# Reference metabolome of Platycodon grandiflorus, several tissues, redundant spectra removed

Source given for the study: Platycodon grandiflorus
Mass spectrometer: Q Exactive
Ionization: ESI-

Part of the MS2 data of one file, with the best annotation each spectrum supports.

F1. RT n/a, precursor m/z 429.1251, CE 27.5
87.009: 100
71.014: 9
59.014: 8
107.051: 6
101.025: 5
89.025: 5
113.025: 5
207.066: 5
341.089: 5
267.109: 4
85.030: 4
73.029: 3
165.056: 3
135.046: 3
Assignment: Composition C15H25O14-; not identified further. Estimated probability 0.99.
Fragment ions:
- 59.014 C2H3O2-
- 71.014 C3H3O2-
- 87.009 C3H3O3-
- 89.025 C3H5O3-
- 101.025 C4H5O3-
- 107.051 C7H7O-
- 113.025 C5H5O3-

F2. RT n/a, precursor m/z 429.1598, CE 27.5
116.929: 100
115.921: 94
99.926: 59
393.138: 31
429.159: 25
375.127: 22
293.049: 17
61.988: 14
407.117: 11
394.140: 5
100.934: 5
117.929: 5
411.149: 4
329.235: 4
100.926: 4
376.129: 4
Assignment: Unassigned.

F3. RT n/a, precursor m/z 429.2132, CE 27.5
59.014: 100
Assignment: Ion C21H33O9-, likely [M-H]- of C21H34O9; structure open. Estimated probability 0.73.
Fragment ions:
- 59.014 C2H3O2-

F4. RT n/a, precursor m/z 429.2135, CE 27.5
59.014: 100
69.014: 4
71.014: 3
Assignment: Composition C21H33O9-; not identified further. Estimated probability 1.00.
Fragment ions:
- 59.014 C2H3O2-

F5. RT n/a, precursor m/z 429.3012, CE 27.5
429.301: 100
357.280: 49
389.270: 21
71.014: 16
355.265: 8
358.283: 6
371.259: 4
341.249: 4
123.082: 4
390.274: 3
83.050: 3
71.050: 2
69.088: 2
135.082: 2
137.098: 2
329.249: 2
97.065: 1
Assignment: Composition C27H41O4-; not identified further. Estimated probability 0.99.
Fragment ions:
- 71.014 C3H3O2-
- 71.050 C4H7O-
- 83.050 C5H7O-
- 123.082 C8H11O-
- 341.249 C23H33O2-
- 355.265 C24H35O2-
- 357.280 C24H37O2-
- 371.259 C24H35O3-
- 389.270 C24H37O4-
- 429.301 precursor

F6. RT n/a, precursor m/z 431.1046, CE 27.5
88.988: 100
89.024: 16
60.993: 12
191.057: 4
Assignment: Precursor ion composition C14H23O15-; no structure assigned.
Fragment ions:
- 60.993 CHO3-
- 88.988 C2HO4-
- 89.024 C3H5O3-

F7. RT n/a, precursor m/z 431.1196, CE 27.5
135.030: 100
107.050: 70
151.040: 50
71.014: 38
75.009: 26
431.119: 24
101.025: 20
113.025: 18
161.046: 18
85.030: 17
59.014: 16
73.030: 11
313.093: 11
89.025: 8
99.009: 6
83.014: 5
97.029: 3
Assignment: Ion C18H23O12-, likely [M-H]- of C18H24O12; structure open. Estimated probability 0.98.
Fragment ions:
- 59.014 C2H3O2-
- 71.014 C3H3O2-
- 73.030 C3H5O2-
- 75.009 C2H3O3-
- 83.014 C4H3O2-
- 85.030 C4H5O2-
- 89.025 C3H5O3-
- 99.009 C4H3O3-
- 101.025 C4H5O3-
- 107.050 C7H7O-
- 113.025 C5H5O3-
- 135.030 C4H7O5-
- 151.040 C8H7O3-
- 161.046 C6H9O5-
- 313.093 C14H17O8-
- 431.119 precursor

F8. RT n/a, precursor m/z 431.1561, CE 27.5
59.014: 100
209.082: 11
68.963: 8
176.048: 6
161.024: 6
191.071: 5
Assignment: C17H24O9, seen as [M+CH3COO]-. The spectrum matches Syringin, COc1cc(C=CCO)cc(OC)c1OC1OC(CO)C(O)C(O)C1O (MSI level 2). No standard was run, so an isomer is possible.
Fragment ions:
- 59.014 C2H3O2-
- 191.071 C11H11O3-
- 209.082 C11H13O4-

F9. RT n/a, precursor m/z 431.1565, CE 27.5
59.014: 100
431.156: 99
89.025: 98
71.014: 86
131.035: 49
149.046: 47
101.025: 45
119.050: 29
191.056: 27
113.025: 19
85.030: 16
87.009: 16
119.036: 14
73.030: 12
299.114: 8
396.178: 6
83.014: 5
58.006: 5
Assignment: [M-H]-, C19H28O11, OCC1(O)COC(OCC2OC(OCCc3ccc(O)cc3)C(O)C(O)C2O)C1O, osmanthuside H [level 2] Stereochemistry is not determined. Class: Organooxygen compounds.
Fragment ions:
- 59.014 C2H3O2-
- 71.014 C3H3O2-
- 73.030 C3H5O2-
- 83.014 C4H3O2-
- 85.030 C4H5O2-
- 87.009 C3H3O3-
- 89.025 C3H5O3-
- 101.025 C4H5O3-
- 113.025 C5H5O3-
- 119.036 C4H7O4-
- 119.050 C8H7O-
- 131.035 C5H7O4-
- 149.046 C5H9O5-
- 191.056 C7H11O6-
- 299.114 C14H19O7-
- 431.156 precursor

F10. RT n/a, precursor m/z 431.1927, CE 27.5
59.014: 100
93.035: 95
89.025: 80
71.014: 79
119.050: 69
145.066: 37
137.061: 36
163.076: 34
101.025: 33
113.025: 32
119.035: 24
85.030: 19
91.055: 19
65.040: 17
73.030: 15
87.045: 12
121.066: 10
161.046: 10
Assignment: Ion C20H31O10-, likely [M-H]- of C20H32O10; structure open. Estimated probability 0.84.
Fragment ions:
- 59.014 C2H3O2-
- 65.040 C5H5-
- 71.014 C3H3O2-
- 73.030 C3H5O2-
- 85.030 C4H5O2-
- 87.045 C4H7O2-
- 89.025 C3H5O3-
- 91.055 C7H7-
- 93.035 C6H5O-
- 101.025 C4H5O3-
- 113.025 C5H5O3-
- 119.035 C4H7O4-
- 119.050 C8H7O-
- 121.066 C8H9O-
- 137.061 C8H9O2-
- 145.066 C10H9O-
- 161.046 C6H9O5-
- 163.076 C10H11O2-

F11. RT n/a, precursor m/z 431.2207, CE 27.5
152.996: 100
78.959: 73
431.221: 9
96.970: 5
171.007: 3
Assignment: Lipid LPA 18:3 (C21H37O7P, [M-H]-); chains and positions are not fixed. Estimated probability 0.97.
Fragment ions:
- 78.959 O3P-
- 96.970 H2O4P-
- 152.996 C3H6O5P-
- 431.221 precursor

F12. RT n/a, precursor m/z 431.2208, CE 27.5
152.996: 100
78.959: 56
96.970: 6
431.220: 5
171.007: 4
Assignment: Lipid LPA 18:3 (C21H37O7P, [M-H]-); chains and positions are not fixed. Estimated probability 0.97.
Fragment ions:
- 78.959 O3P-
- 96.970 H2O4P-
- 152.996 C3H6O5P-
- 171.007 C3H8O6P-
- 431.220 precursor

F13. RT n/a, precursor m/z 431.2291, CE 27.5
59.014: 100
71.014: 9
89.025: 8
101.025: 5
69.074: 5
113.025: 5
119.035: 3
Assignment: Composition C21H35O9-; not identified further. Estimated probability 1.00.
Fragment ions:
- 59.014 C2H3O2-
- 71.014 C3H3O2-
- 89.025 C3H5O3-
- 101.025 C4H5O3-
- 113.025 C5H5O3-

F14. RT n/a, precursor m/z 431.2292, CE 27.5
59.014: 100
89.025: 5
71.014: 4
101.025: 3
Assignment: Composition C21H35O9-; not identified further. Estimated probability 1.00.
Fragment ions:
- 59.014 C2H3O2-
- 71.014 C3H3O2-
- 89.025 C3H5O3-

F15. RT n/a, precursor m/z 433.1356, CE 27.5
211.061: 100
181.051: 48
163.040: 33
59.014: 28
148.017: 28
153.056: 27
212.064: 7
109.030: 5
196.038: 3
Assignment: Composition C18H25O12-; not identified further. Estimated probability 0.99.
Fragment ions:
- 59.014 C2H3O2-
- 109.030 C6H5O2-
- 153.056 C8H9O3-
- 163.040 C9H7O3-
- 181.051 C9H9O4-
- 211.061 C10H11O5-

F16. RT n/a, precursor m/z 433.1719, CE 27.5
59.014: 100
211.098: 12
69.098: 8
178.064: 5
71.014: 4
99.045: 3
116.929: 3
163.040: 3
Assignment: Composition C19H29O11-; not identified further. Estimated probability 1.00.
Fragment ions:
- 59.014 C2H3O2-
- 211.098 C11H15O4-

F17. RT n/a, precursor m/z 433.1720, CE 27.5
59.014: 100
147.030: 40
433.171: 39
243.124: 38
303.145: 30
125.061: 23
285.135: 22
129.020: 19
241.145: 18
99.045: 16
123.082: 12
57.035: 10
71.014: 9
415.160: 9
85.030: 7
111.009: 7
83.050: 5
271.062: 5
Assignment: Composition C19H29O11-; not identified further. Estimated probability 0.98.
Fragment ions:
- 57.035 C3H5O-
- 59.014 C2H3O2-
- 71.014 C3H3O2-
- 83.050 C5H7O-
- 85.030 C4H5O2-
- 99.045 C5H7O2-
- 111.009 C5H3O3-
- 123.082 C8H11O-
- 125.061 C7H9O2-
- 129.020 C5H5O4-
- 147.030 C5H7O5-
- 241.145 C13H21O4-
- 243.124 C12H19O5-
- 285.135 C14H21O6-
- 303.145 C14H23O7-
- 433.171 precursor

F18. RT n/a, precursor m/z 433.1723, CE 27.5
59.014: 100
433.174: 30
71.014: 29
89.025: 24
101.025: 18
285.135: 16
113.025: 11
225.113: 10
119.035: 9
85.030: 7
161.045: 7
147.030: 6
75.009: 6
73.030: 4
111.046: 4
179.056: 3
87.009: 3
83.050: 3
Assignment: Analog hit: 2-(4-Methoxyphenyl)ethyl 6-O-alpha-L-arabinopyranosyl-beta-D-glucopyranoside | COc1ccc(CCOC2OC(COC3OCC(O)C(O)C3O)C(O)C(O)C2O)cc1 | [M-H]- | delta -12.0000 | -C. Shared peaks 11, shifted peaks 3. So [M-H]- of C19H30O11. The link is tentative.
Fragment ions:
- 59.014 C2H3O2-
- 71.014 C3H3O2-
- 73.030 C3H5O2-
- 75.009 C2H3O3-
- 85.030 C4H5O2-
- 87.009 C3H3O3-
- 89.025 C3H5O3-
- 101.025 C4H5O3-
- 113.025 C5H5O3-
- 119.035 C4H7O4-
- 179.056 C6H11O6-
- 433.174 precursor

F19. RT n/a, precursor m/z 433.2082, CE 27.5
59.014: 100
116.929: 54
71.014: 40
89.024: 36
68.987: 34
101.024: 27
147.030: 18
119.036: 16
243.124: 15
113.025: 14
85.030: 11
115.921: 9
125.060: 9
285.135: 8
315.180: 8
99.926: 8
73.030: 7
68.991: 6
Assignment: Composition C20H33O10-; not identified further. Estimated probability 0.99.
Fragment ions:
- 59.014 C2H3O2-
- 71.014 C3H3O2-
- 73.030 C3H5O2-
- 85.030 C4H5O2-
- 89.024 C3H5O3-
- 101.024 C4H5O3-
- 113.025 C5H5O3-
- 119.036 C4H7O4-
- 125.060 C7H9O2-
- 147.030 C5H7O5-
- 243.124 C12H19O5-
- 285.135 C14H21O6-

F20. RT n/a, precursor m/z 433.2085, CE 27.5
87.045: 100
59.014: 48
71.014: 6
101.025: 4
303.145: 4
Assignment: Composition C20H33O10-; not identified further. Estimated probability 0.99.
Fragment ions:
- 59.014 C2H3O2-
- 71.014 C3H3O2-
- 87.045 C4H7O2-
- 101.025 C4H5O3-
